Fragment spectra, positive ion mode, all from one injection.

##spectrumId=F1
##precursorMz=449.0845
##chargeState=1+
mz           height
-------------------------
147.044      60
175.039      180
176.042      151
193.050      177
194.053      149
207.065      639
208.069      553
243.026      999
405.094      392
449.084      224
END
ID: No confident match or formula. Elutes at 4.6 min.

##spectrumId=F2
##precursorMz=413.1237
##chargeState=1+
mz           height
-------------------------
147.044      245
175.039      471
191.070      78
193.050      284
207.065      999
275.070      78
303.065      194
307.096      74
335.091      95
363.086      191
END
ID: Composition C22H21O8+; not identified further. Elutes at 4.6 min.
Fragment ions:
- m/z 147.044 C9H7O2+
- m/z 175.039 C10H7O3+
- m/z 191.070 C11H11O3+
- m/z 193.050 C10H9O4+
- m/z 207.065 C11H11O4+
- m/z 363.086 C21H15O6+ (loss of CH6O2)

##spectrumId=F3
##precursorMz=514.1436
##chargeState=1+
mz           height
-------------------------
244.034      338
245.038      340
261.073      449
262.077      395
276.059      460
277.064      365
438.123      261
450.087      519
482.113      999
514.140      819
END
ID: No annotation. Elutes at 4.6 min.

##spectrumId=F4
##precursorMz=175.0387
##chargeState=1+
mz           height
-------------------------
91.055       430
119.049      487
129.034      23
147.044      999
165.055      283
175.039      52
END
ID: Composition C10H7O3+; not identified further. Elutes at 4.6 min.
Fragment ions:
- m/z 91.055 C7H7+ (loss of C3O3)
- m/z 119.049 C8H7O+ (loss of C2O2)
- m/z 147.044 C9H7O2+ (loss of CO)
- m/z 175.039 C10H7O3+ precursor

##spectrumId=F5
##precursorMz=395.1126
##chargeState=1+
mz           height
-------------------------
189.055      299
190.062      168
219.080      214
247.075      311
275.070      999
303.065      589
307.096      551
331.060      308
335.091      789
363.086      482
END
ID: Composition C22H19O7+; not identified further. Elutes at 4.6 min.
Fragment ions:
- m/z 189.055 C11H9O3+
- m/z 190.062 C11H10O3+•
- m/z 219.080 C16H11O+
- m/z 247.075 C17H11O2+
- m/z 275.070 C18H11O3+
- m/z 303.065 C19H11O4+ (loss of C3H8O3)

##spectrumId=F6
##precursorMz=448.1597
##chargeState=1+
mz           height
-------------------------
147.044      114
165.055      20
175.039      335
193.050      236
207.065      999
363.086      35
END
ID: Ion formula probably C22H26NO9+. Elutes at 4.6 min.
Fragment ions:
- m/z 147.044 C9H7O2+
- m/z 175.039 C10H7O3+
- m/z 193.050 C10H9O4+
- m/z 207.065 C11H11O4+

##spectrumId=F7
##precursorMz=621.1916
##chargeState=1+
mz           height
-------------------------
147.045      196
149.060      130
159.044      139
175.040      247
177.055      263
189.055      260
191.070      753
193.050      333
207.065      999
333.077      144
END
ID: Not annotated. Elutes at 4.6 min.

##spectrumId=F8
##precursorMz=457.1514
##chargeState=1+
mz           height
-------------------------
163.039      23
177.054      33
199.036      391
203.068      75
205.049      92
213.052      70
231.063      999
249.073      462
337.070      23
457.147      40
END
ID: Unknown. Elutes at 4.6 min.

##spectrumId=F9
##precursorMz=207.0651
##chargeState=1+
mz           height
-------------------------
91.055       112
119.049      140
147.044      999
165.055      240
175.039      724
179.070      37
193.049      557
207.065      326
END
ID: Composition C11H11O4+; not identified further. Elutes at 4.6 min.
Fragment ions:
- m/z 91.055 C7H7+
- m/z 119.049 C8H7O+ (loss of C3H4O3)
- m/z 147.044 C9H7O2+ (loss of C2H4O2)
- m/z 165.055 C9H9O3+ (loss of C2H2O)
- m/z 175.039 C10H7O3+ (loss of CH4O)
- m/z 193.049 C10H9O4+ (loss of CH2)
- m/z 207.065 C11H11O4+ precursor

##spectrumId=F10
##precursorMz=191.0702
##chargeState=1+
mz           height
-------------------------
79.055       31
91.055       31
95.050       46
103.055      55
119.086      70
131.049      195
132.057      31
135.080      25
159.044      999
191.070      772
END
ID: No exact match. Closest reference: Sinapyl alcohol, COc1cc(C=CCO)cc(OC)c1O ([M+H-H2O]+ 193.0859), shifted by -2.0157 (-H2). Ion formula C11H11O3+. The formula is firmer than the structure. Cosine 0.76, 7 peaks. Possibly an in-source product of F7. Elutes at 4.7 min.
Fragment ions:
- m/z 79.055 C6H7+
- m/z 91.055 C7H7+
- m/z 95.050 C6H7O+ (loss of C5H4O2)
- m/z 103.055 C8H7+ (loss of C3H4O3)
- m/z 119.086 C9H11+ (loss of C2O3)
- m/z 131.049 C9H7O+ (loss of C2H4O2)
- m/z 135.080 C9H11O+ (loss of C2O2)
- m/z 159.044 C10H7O2+ (loss of CH4O)
- m/z 191.070 C11H11O3+ precursor

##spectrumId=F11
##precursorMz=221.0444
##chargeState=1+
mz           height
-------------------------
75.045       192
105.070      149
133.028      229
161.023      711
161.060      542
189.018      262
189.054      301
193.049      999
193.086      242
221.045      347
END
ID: Composition C11H9O5+; not identified further. Elutes at 4.7 min.
Fragment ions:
- m/z 105.070 C8H9+
- m/z 133.028 C8H5O2+ (loss of C3H4O3)
- m/z 161.023 C9H5O3+ (loss of C2H4O2)
- m/z 193.049 C10H9O4+ (loss of CO)
- m/z 221.045 C11H9O5+ precursor

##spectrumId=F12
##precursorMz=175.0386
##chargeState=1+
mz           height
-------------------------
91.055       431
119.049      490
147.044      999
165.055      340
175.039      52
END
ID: Composition C10H7O3+; not identified further. Elutes at 4.7 min.
Fragment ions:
- m/z 91.055 C7H7+ (loss of C3O3)
- m/z 119.049 C8H7O+ (loss of C2O2)
- m/z 147.044 C9H7O2+ (loss of CO)
- m/z 175.039 C10H7O3+ precursor

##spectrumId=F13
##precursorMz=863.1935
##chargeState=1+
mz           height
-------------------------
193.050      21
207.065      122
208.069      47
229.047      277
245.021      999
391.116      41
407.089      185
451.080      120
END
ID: Unassigned. Elutes at 4.7 min.

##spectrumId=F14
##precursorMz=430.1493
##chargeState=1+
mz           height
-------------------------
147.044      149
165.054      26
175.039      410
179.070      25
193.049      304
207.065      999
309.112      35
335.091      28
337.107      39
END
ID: Composition C22H24NO8+; not identified further. Elutes at 4.7 min.
Fragment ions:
- m/z 147.044 C9H7O2+
- m/z 175.039 C10H7O3+
- m/z 193.049 C10H9O4+
- m/z 207.065 C11H11O4+

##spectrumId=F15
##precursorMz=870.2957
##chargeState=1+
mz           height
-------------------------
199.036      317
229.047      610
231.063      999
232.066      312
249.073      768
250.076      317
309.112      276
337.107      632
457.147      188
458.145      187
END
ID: Unassigned. Elutes at 4.7 min.

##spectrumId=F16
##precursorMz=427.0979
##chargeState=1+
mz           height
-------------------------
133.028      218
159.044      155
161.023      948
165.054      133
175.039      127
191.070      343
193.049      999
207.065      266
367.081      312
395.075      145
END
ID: No annotation. Elutes at 4.7 min.

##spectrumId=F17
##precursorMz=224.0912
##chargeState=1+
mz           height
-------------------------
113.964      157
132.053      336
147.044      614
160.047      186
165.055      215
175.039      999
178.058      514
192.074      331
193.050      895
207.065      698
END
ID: Composition C11H14NO4+; not identified further. Elutes at 4.7 min.
Fragment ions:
- m/z 147.044 C9H7O2+ (loss of C2H7NO2)
- m/z 165.055 C9H9O3+ (loss of C2H5NO)
- m/z 175.039 C10H7O3+ (loss of CH7NO)
- m/z 193.050 C10H9O4+ (loss of CH5N)
- m/z 207.065 C11H11O4+ (loss of NH3)

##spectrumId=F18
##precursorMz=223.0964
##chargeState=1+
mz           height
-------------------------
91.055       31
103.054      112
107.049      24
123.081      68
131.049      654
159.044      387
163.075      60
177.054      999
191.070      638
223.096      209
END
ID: Likely formula C12H14O4 ([M+H]+, ion C12H15O4+). Elutes at 4.7 min.
Ranked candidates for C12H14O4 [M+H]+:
- dimethyl 2-benzylpropanedioate, COC(=O)C(Cc1ccccc1)C(=O)OC: 0.06
- dimethyl 3,3a,6,6a-tetrahydropentalene-1,4-dicarboxylate, COC(=O)C1=CCC2C(C(=O)OC)=CCC12: 0.04
- other: 0.90
Fragment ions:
- m/z 103.054 C8H7+
- m/z 123.081 C8H11O+
- m/z 131.049 C9H7O+ (loss of C3H8O3)
- m/z 159.044 C10H7O2+ (loss of C2H8O2)
- m/z 163.075 C10H11O2+ (loss of C2H4O2)
- m/z 177.054 C10H9O3+ (loss of C2H6O)
- m/z 191.070 C11H11O3+ (loss of CH4O)
- m/z 223.096 C12H15O4+ precursor

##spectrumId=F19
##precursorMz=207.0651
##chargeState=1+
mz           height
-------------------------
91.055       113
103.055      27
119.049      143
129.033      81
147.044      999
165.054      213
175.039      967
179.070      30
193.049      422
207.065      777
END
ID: Composition C11H11O4+; not identified further. Elutes at 4.7 min.
Fragment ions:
- m/z 91.055 C7H7+
- m/z 119.049 C8H7O+ (loss of C3H4O3)
- m/z 129.033 C9H5O+ (loss of C2H6O3)
- m/z 147.044 C9H7O2+ (loss of C2H4O2)
- m/z 165.054 C9H9O3+ (loss of C2H2O)
- m/z 175.039 C10H7O3+ (loss of CH4O)
- m/z 193.049 C10H9O4+ (loss of CH2)
- m/z 207.065 C11H11O4+ precursor

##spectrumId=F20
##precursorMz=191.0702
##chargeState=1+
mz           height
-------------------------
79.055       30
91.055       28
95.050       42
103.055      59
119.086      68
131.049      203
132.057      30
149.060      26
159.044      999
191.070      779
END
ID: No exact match. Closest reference: Sinapyl alcohol, COc1cc(C=CCO)cc(OC)c1O ([M+H-H2O]+ 193.0859), shifted by -2.0157 (-H2). Ion formula C11H11O3+. The link is tentative. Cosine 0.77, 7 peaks. Co-elutes with F16, which gives this ion as a fragment: possibly formed in the source. Elutes at 4.8 min.
Fragment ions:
- m/z 79.055 C6H7+
- m/z 91.055 C7H7+
- m/z 95.050 C6H7O+ (loss of C5H4O2)
- m/z 103.055 C8H7+ (loss of C3H4O3)
- m/z 119.086 C9H11+ (loss of C2O3)
- m/z 131.049 C9H7O+ (loss of C2H4O2)
- m/z 149.060 C9H9O2+ (loss of C2H2O)
- m/z 159.044 C10H7O2+ (loss of CH4O)
- m/z 191.070 C11H11O3+ precursor

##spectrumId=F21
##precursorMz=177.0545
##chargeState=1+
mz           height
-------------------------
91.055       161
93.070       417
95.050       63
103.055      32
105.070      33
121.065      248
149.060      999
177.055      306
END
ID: Composition C10H9O3+; not identified further. Class: Benzofurans. Elutes at 4.8 min.
Fragment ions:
- m/z 91.055 C7H7+ (loss of C3H2O3)
- m/z 93.070 C7H9+ (loss of C3O3)
- m/z 95.050 C6H7O+ (loss of C4H2O2)
- m/z 121.065 C8H9O+ (loss of C2O2)
- m/z 149.060 C9H9O2+ (loss of CO)
- m/z 177.055 C10H9O3+ precursor

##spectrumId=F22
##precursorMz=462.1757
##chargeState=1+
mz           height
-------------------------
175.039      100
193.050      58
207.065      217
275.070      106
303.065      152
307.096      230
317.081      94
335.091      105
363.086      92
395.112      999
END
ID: Likely formula C23H24O9 ([M+NH4]+, ion C23H28NO9+). Elutes at 4.8 min.
Fragment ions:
- m/z 175.039 C10H7O3+
- m/z 193.050 C10H9O4+
- m/z 207.065 C11H11O4+
- m/z 317.081 C20H13O4+
- m/z 335.091 C20H15O5+
- m/z 363.086 C21H15O6+ (loss of C2H13NO3)
- m/z 395.112 C22H19O7+ (loss of CH9NO2)

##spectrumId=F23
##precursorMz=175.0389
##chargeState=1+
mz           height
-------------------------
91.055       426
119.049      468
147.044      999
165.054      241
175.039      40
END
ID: Composition C10H7O3+; not identified further. Elutes at 4.8 min.
Fragment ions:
- m/z 91.055 C7H7+ (loss of C3O3)
- m/z 119.049 C8H7O+ (loss of C2O2)
- m/z 147.044 C9H7O2+ (loss of CO)
- m/z 175.039 C10H7O3+ precursor

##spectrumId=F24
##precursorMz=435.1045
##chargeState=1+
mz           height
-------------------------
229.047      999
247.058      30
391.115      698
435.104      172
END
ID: Composition C22H20NaO8+; not identified further. Elutes at 4.8 min.
Fragment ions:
- m/z 229.047 C11H10NaO4+
- m/z 435.104 C22H20NaO8+ precursor

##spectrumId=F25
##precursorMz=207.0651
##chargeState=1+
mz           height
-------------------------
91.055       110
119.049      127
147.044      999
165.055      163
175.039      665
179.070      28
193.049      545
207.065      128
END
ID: Composition C11H11O4+; not identified further. Elutes at 4.8 min.
Fragment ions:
- m/z 91.055 C7H7+
- m/z 119.049 C8H7O+ (loss of C3H4O3)
- m/z 147.044 C9H7O2+ (loss of C2H4O2)
- m/z 165.055 C9H9O3+ (loss of C2H2O)
- m/z 175.039 C10H7O3+ (loss of CH4O)
- m/z 193.049 C10H9O4+ (loss of CH2)
- m/z 207.065 C11H11O4+ precursor

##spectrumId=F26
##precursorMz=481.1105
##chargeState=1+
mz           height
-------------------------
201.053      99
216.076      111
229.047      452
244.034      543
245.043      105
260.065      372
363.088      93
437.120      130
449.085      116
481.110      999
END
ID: Likely formula C23H22O10 ([M+Na]+, ion C23H22NaO10+). Elutes at 4.9 min.
Fragment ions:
- m/z 201.053 C10H10NaO3+
- m/z 216.076 C11H13NaO3+•
- m/z 229.047 C11H10NaO4+
- m/z 244.034 C11H9NaO5+•
- m/z 245.043 C11H10NaO5+
- m/z 260.065 C12H13NaO5+•
- m/z 363.088 C21H15O6+
- m/z 449.085 C22H18NaO9+ (loss of CH4O)
- m/z 481.110 C23H22NaO10+ precursor

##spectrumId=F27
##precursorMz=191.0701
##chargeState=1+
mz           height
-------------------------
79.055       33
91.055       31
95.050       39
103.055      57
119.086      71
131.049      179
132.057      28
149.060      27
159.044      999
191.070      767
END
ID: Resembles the [M+H-H2O]+ spectrum of Sinapyl alcohol (COc1cc(C=CCO)cc(OC)c1O, m/z 193.0859); the precursor differs by -H2. Ion formula C11H11O3+. The link is tentative. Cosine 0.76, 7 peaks. Elutes at 4.9 min.
Fragment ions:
- m/z 79.055 C6H7+
- m/z 91.055 C7H7+
- m/z 95.050 C6H7O+ (loss of C5H4O2)
- m/z 103.055 C8H7+ (loss of C3H4O3)
- m/z 119.086 C9H11+ (loss of C2O3)
- m/z 131.049 C9H7O+ (loss of C2H4O2)
- m/z 149.060 C9H9O2+ (loss of C2H2O)
- m/z 159.044 C10H7O2+ (loss of CH4O)
- m/z 191.070 C11H11O3+ precursor

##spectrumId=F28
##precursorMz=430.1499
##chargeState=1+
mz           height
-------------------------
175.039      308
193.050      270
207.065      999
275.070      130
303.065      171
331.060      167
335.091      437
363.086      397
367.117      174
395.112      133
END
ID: Composition C22H24NO8+; not identified further. Elutes at 4.9 min.
Fragment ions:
- m/z 175.039 C10H7O3+
- m/z 193.050 C10H9O4+
- m/z 207.065 C11H11O4+
- m/z 303.065 C19H11O4+
- m/z 367.117 C21H19O6+ (loss of CH5NO2)
- m/z 395.112 C22H19O7+ (loss of H2O + NH3)

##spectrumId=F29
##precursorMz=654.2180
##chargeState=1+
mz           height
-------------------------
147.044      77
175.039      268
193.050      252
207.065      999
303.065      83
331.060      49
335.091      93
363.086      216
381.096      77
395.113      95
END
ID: Likely formula C33H32O13 ([M+NH4]+, ion C33H36NO13+). Elutes at 4.9 min.
Fragment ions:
- m/z 147.044 C9H7O2+
- m/z 175.039 C10H7O3+
- m/z 193.050 C10H9O4+
- m/z 207.065 C11H11O4+
- m/z 303.065 C19H11O4+
- m/z 331.060 C20H11O5+
- m/z 335.091 C20H15O5+
- m/z 363.086 C21H15O6+
- m/z 395.113 C22H19O7+

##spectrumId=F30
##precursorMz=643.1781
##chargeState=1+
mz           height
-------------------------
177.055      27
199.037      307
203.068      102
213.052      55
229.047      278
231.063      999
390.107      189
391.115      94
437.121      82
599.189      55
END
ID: Likely formula C33H32O12 ([M+Na]+, ion C33H32NaO12+). Elutes at 4.9 min.
Ranked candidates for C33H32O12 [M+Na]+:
- COC(=O)C=Cc1ccc(OC(=Cc2ccc(OC(=Cc3ccc(OC)c(OC)c3)C(=O)OC)c(OC)c2)C(=O)O)c(OC)c1 (in silico): 0.06
- CCOC(=O)C=Cc1cc(OC)c(O)c(-c2cc(C=C(Oc3ccc(C=CC(=O)OC)cc3OC)C(=O)O)cc(OC)c2O)c1 (in silico): 0.06
- other: 0.88
Fragment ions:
- m/z 199.037 C10H8NaO3+
- m/z 203.068 C10H12NaO3+
- m/z 213.052 C11H10NaO3+
- m/z 229.047 C11H10NaO4+
- m/z 231.063 C11H12NaO4+
- m/z 390.107 C21H19NaO6+•
- m/z 437.121 C22H22NaO8+
- m/z 599.189 C32H32NaO10+ (loss of CO2)

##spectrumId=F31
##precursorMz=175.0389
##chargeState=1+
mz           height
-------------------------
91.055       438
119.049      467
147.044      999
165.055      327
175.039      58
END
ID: Composition C10H7O3+; not identified further. Elutes at 4.9 min.
Fragment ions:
- m/z 91.055 C7H7+ (loss of C3O3)
- m/z 119.049 C8H7O+ (loss of C2O2)
- m/z 147.044 C9H7O2+ (loss of CO)
- m/z 175.039 C10H7O3+ precursor

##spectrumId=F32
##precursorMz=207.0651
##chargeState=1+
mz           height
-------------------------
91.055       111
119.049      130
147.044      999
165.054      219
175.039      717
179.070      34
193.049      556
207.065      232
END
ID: Composition C11H11O4+; not identified further. Elutes at 4.9 min.
Fragment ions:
- m/z 91.055 C7H7+
- m/z 119.049 C8H7O+ (loss of C3H4O3)
- m/z 147.044 C9H7O2+ (loss of C2H4O2)
- m/z 165.054 C9H9O3+ (loss of C2H2O)
- m/z 175.039 C10H7O3+ (loss of CH4O)
- m/z 193.049 C10H9O4+ (loss of CH2)
- m/z 207.065 C11H11O4+ precursor

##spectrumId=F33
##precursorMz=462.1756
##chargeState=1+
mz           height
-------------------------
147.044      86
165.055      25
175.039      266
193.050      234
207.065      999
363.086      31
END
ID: Ion formula probably C23H28NO9+. Elutes at 5.0 min.
Fragment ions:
- m/z 147.044 C9H7O2+
- m/z 175.039 C10H7O3+
- m/z 193.050 C10H9O4+
- m/z 207.065 C11H11O4+

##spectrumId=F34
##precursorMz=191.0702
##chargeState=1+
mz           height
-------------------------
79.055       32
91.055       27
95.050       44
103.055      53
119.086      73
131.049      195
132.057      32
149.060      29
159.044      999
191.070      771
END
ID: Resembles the [M+H-H2O]+ spectrum of Sinapyl alcohol (COc1cc(C=CCO)cc(OC)c1O, m/z 193.0859); the precursor differs by -H2. Ion formula C11H11O3+. Treat the relationship as a lead only. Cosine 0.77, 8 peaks. Elutes at 5.0 min.
Fragment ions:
- m/z 79.055 C6H7+
- m/z 91.055 C7H7+
- m/z 95.050 C6H7O+ (loss of C5H4O2)
- m/z 103.055 C8H7+ (loss of C3H4O3)
- m/z 119.086 C9H11+ (loss of C2O3)
- m/z 131.049 C9H7O+ (loss of C2H4O2)
- m/z 149.060 C9H9O2+ (loss of C2H2O)
- m/z 159.044 C10H7O2+ (loss of CH4O)
- m/z 191.070 C11H11O3+ precursor

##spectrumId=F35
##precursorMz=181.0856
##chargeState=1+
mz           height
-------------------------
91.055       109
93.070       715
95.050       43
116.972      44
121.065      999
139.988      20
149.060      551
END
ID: Composition C10H13O3+; not identified further. Elutes at 5.0 min.
Fragment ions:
- m/z 91.055 C7H7+ (loss of C3H6O3)
- m/z 93.070 C7H9+ (loss of C3H4O3)
- m/z 95.050 C6H7O+ (loss of C4H6O2)
- m/z 121.065 C8H9O+ (loss of C2H4O2)
- m/z 149.060 C9H9O2+ (loss of CH4O)

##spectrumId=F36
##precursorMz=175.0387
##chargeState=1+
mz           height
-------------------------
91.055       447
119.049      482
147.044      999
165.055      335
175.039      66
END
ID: Composition C10H7O3+; not identified further. Elutes at 5.0 min.
Fragment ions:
- m/z 91.055 C7H7+ (loss of C3O3)
- m/z 119.049 C8H7O+ (loss of C2O2)
- m/z 147.044 C9H7O2+ (loss of CO)
- m/z 175.039 C10H7O3+ precursor

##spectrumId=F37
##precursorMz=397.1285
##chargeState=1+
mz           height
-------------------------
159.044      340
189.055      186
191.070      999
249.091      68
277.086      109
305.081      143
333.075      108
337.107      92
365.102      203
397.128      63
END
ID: Composition C22H21O7+; not identified further. Elutes at 5.0 min.
Ranked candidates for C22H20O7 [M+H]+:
- Preussomerin YT2, COC1CCC23Oc4cccc5c4C(Oc4ccc(O)c1c42)(O3)C(OC)CC5=O: 0.13
- COC(=O)C1=COC2OC3C(=Cc4ccc(C)c(OC)c4)C(=O)OC34C=CC1C24: 0.03
- other: 0.84
Fragment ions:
- m/z 159.044 C10H7O2+
- m/z 189.055 C11H9O3+
- m/z 191.070 C11H11O3+
- m/z 249.091 C17H13O2+
- m/z 277.086 C18H13O3+
- m/z 365.102 C21H17O6+ (loss of CH4O)
- m/z 397.128 C22H21O7+ precursor

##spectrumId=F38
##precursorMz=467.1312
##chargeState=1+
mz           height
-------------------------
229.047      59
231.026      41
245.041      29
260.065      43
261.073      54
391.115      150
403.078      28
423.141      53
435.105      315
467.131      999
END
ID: Likely formula C23H24O9 ([M+Na]+, ion C23H24NaO9+). Elutes at 5.0 min.
Fragment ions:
- m/z 229.047 C11H10NaO4+
- m/z 231.026 C10H8NaO5+
- m/z 261.073 C12H14NaO5+
- m/z 391.115 C21H20NaO6+ (loss of C2H4O3)
- m/z 423.141 C22H24NaO7+ (loss of CO2)
- m/z 435.105 C22H20NaO8+ (loss of CH4O)
- m/z 467.131 C23H24NaO9+ precursor

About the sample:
Sample origin: Stachytarpheta cayennensis
Acquired on: Q Exactive
Preparation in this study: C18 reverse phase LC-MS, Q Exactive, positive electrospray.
Extract: methanol-water (4:1)
Method: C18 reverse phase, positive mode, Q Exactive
Material: plant
Latitude and longitude as deposited: 21.64 N, 158.05 W
Study: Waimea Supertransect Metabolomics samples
